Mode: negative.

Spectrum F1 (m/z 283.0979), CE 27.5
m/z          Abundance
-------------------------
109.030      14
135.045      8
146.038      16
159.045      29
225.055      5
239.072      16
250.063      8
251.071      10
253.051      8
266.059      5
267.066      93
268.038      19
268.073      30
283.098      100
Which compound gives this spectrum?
Composition C17H15O4-; not identified further.
Annotated peaks: 283.098 C17H15O4- (precursor); 267.066 C16H11O4- loss of CH4; 253.051 C15H9O4- loss of C2H6; 251.071 C16H11O3- loss of CH4O; 239.072 C15H11O3- loss of C2H4O; 159.045 C10H7O2-; 146.038 C9H6O2-•; 135.045 C8H7O2-; 109.030 C6H5O2-

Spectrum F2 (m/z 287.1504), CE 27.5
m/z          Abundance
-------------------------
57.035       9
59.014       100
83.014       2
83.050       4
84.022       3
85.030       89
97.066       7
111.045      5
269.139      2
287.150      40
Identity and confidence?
Ion C14H23O6-, likely [M-H]- of C14H24O6; structure open.
Annotated peaks: 287.150 C14H23O6- (precursor); 111.045 C6H7O2-; 97.066 C6H9O-; 85.030 C4H5O2-; 59.014 C2H3O2-; 57.035 C3H5O-

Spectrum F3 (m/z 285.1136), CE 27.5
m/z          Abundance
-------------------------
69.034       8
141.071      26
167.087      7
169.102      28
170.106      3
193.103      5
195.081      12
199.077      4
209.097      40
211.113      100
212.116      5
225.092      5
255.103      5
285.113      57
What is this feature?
Ion C17H17O4-, likely [M-H]- of C17H18O4; structure open.
Annotated peaks: 285.113 C17H17O4- (precursor); 255.103 C16H15O3- loss of CH2O; 225.092 C15H13O2- loss of C2H4O2; 211.113 C15H15O- loss of C2H2O3; 209.097 C15H13O- loss of C2H4O3; 199.077 C13H11O2- loss of C4H6O2; 195.081 C14H11O- loss of C3H6O3; 193.103 C15H13- loss of C2H4O4; 169.102 C13H13-; 167.087 C13H11-; 141.071 C11H9-; 69.034 C4H5O-

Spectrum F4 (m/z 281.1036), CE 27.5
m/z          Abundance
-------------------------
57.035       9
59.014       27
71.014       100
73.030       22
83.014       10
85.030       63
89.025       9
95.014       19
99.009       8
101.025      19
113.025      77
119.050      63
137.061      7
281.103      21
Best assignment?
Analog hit: phenylglucoside | OCC1OC(Oc2ccccc2)C(O)C(O)C1O | [M-H]- | delta +26.0157 | +C2H2. So [M-H]- of C14H18O6. Likely change: C2H2 more (two carbons and a double bond). The scaffold is a hypothesis.
Annotated peaks: 281.103 C14H17O6- (precursor); 119.050 C8H7O-; 113.025 C5H5O3-; 101.025 C4H5O3-; 99.009 C4H3O3-; 95.014 C5H3O2-; 89.025 C3H5O3-; 85.030 C4H5O2-; 83.014 C4H3O2-; 73.030 C3H5O2-; 71.014 C3H3O2-; 59.014 C2H3O2-; 57.035 C3H5O-

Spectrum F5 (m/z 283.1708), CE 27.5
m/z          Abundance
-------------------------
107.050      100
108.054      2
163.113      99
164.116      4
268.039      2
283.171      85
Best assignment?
Composition C19H23O2-; not identified further. Likely class: Benzene and substituted derivatives.
Annotated peaks: 283.171 C19H23O2- (precursor); 163.113 C11H15O-; 107.050 C7H7O-

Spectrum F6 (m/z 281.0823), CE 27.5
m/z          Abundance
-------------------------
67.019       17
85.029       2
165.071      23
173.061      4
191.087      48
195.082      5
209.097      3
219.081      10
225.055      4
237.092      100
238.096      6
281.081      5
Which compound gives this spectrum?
Composition C17H13O4-; not identified further.
Annotated peaks: 281.081 C17H13O4- (precursor); 237.092 C16H13O2- loss of CO2; 219.081 C16H11O- loss of CH2O3; 195.082 C14H11O- loss of C3H2O3; 191.087 C15H11- loss of C2H2O4; 165.071 C13H9-; 67.019 C4H3O-

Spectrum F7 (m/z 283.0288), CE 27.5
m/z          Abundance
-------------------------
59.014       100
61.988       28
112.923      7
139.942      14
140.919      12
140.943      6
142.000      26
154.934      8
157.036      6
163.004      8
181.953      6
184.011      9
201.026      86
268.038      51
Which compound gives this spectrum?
Not annotated.

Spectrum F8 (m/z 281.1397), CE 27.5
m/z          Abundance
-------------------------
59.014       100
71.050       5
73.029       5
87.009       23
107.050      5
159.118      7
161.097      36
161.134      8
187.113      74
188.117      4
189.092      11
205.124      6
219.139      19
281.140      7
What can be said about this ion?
Ion C15H21O5-, likely [M-H]- of C15H22O5; structure open.
Annotated peaks: 281.140 C15H21O5- (precursor); 219.139 C14H19O2- loss of CH2O3; 205.124 C13H17O2- loss of C2H4O3; 189.092 C12H13O2- loss of C3H8O3; 187.113 C13H15O- loss of C2H6O4; 161.134 C12H17-; 161.097 C11H13O-; 159.118 C12H15-; 107.050 C7H7O-; 87.009 C3H3O3-; 73.029 C3H5O2-; 71.050 C4H7O-; 59.014 C2H3O2-

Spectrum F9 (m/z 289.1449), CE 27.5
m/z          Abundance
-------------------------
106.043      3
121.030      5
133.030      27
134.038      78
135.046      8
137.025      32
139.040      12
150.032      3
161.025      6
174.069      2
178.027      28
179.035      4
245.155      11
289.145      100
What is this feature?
Ion C17H21O4-, likely [M-H]- of C17H22O4; structure open. Likely class: Cinnamic acids and derivatives.
Structure candidates for C17H22O4 [M-H]-, most likely first: CCCCCC=CCOC(=O)C=Cc1ccc(O)c(O)c1 (in silico), p=13%; other, p=87%
Annotated peaks: 289.145 C17H21O4- (precursor); 245.155 C16H21O2- loss of CO2; 179.035 C9H7O4-; 178.027 C9H6O4-•; 161.025 C9H5O3-; 139.040 C7H7O3-; 137.025 C7H5O3-; 135.046 C8H7O2-; 134.038 C8H6O2-•; 133.030 C8H5O2-; 121.030 C7H5O2-

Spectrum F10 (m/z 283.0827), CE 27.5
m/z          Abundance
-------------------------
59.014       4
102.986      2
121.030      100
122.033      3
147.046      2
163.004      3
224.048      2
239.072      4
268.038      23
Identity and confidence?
Ion C13H15O7-, likely [M-H]- of C13H16O7; structure open.
Annotated peaks: 121.030 C7H5O2-

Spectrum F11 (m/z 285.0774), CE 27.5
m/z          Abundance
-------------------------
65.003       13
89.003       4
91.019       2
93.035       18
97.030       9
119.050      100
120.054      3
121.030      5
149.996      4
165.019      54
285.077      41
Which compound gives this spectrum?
Putatively Sakuranetin (C16H14O5, [M-H]-): COc1cc(O)c2c(c1)OC(c1ccc(O)cc1)CC2=O. Compound class: Flavonoids. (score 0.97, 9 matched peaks).
Annotated peaks: 285.077 C16H13O5- (precursor); 165.019 C8H5O4-; 121.030 C7H5O2-; 119.050 C8H7O-; 97.030 C5H5O2-; 93.035 C6H5O- (*c1ccc(O)cc1); 65.003 C4HO-

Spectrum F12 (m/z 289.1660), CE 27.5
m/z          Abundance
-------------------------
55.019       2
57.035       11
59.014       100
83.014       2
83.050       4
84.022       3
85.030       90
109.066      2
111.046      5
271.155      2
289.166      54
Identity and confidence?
Ion C14H25O6-, likely [M-H]- of C14H26O6; structure open.
Annotated peaks: 289.166 C14H25O6- (precursor); 111.046 C6H7O2-; 85.030 C4H5O2-; 59.014 C2H3O2-; 57.035 C3H5O-

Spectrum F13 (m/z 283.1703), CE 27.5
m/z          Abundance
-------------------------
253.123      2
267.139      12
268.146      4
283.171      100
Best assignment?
Composition C19H23O2-; not identified further.
Annotated peaks: 283.171 C19H23O2- (precursor); 267.139 C18H19O2- loss of CH4; 253.123 C17H17O2- loss of C2H6

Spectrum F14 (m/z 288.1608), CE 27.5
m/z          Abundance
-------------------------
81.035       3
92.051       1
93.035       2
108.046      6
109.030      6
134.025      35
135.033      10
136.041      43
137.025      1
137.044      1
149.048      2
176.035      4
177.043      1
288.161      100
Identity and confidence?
Ion C17H22NO3-, likely [M-H]- of C17H23NO3; structure open.
Annotated peaks: 288.161 C17H22NO3- (precursor); 176.035 C9H6NO3-; 136.041 C7H6NO2-; 135.033 C7H5NO2-•; 134.025 C7H4NO2-; 109.030 C6H5O2-; 108.046 C6H6NO-; 93.035 C6H5O-; 81.035 C5H5O-

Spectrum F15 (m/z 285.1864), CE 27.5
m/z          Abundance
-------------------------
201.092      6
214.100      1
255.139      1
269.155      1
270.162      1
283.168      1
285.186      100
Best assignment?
Composition C19H25O2-; not identified further.
Structure candidates for C19H26O2 [M-H]-, most likely first: 12-hydroxy-7-oxo-20-norabieta-8,11,13-triene, CC(C)c1cc2c(cc1O)C1CCCC(C)(C)C1CC2=O, p=20%; CC(=O)c1cc(O)c2c(c1)CCC1C(C)(C)CCCC21C, p=6%; other, p=74%
Annotated peaks: 285.186 C19H25O2- (precursor); 270.162 C18H22O2-•; 269.155 C18H21O2- loss of CH4; 255.139 C17H19O2- loss of C2H6; 214.100 C14H14O2-•; 201.092 C13H13O2- loss of C6H12

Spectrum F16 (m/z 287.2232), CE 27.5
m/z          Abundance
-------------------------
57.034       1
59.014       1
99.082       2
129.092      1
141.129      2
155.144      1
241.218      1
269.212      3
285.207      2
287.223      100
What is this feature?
Composition C16H31O4-; not identified further. Likely class: Fatty Acyls.
Annotated peaks: 287.223 C16H31O4- (precursor); 269.212 C16H29O3- loss of H2O; 241.218 C15H29O2- loss of CH2O2; 155.144 C10H19O-; 141.129 C9H17O-; 129.092 C7H13O2-; 99.082 C6H11O-; 59.014 C2H3O2-; 57.034 C3H5O-

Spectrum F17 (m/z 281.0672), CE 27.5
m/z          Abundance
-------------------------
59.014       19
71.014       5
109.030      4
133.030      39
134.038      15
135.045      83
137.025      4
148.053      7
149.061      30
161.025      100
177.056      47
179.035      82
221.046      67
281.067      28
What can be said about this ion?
Composition C13H13O7-; not identified further.
Annotated peaks: 281.067 C13H13O7- (precursor); 221.046 C11H9O5- loss of C2H4O2; 179.035 C9H7O4-; 177.056 C10H9O3-; 161.025 C9H5O3-; 149.061 C9H9O2-; 137.025 C7H5O3-; 135.045 C8H7O2-; 134.038 C8H6O2-•; 133.030 C8H5O2-; 71.014 C3H3O2-; 59.014 C2H3O2-

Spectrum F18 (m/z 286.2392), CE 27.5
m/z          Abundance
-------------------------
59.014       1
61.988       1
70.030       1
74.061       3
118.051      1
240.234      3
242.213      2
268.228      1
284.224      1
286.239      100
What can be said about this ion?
Composition C16H32NO3-; not identified further.
Annotated peaks: 286.239 C16H32NO3- (precursor); 268.228 C16H30NO2- loss of H2O; 242.213 C14H28NO2- loss of C2H4O; 240.234 C15H30NO- loss of CH2O2; 118.051 C4H8NO3-; 74.061 C3H8NO-; 70.030 C3H4NO-; 59.014 C2H3O2-

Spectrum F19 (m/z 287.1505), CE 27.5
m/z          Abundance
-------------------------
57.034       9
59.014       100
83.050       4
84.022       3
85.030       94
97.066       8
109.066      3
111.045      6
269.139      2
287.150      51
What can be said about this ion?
Ion C14H23O6-, likely [M-H]- of C14H24O6; structure open.
Annotated peaks: 287.150 C14H23O6- (precursor); 111.045 C6H7O2-; 97.066 C6H9O-; 85.030 C4H5O2-; 83.050 C5H7O-; 59.014 C2H3O2-; 57.034 C3H5O-

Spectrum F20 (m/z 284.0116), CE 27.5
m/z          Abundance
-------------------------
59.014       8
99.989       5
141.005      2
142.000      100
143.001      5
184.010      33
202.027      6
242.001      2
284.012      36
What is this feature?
Not annotated.
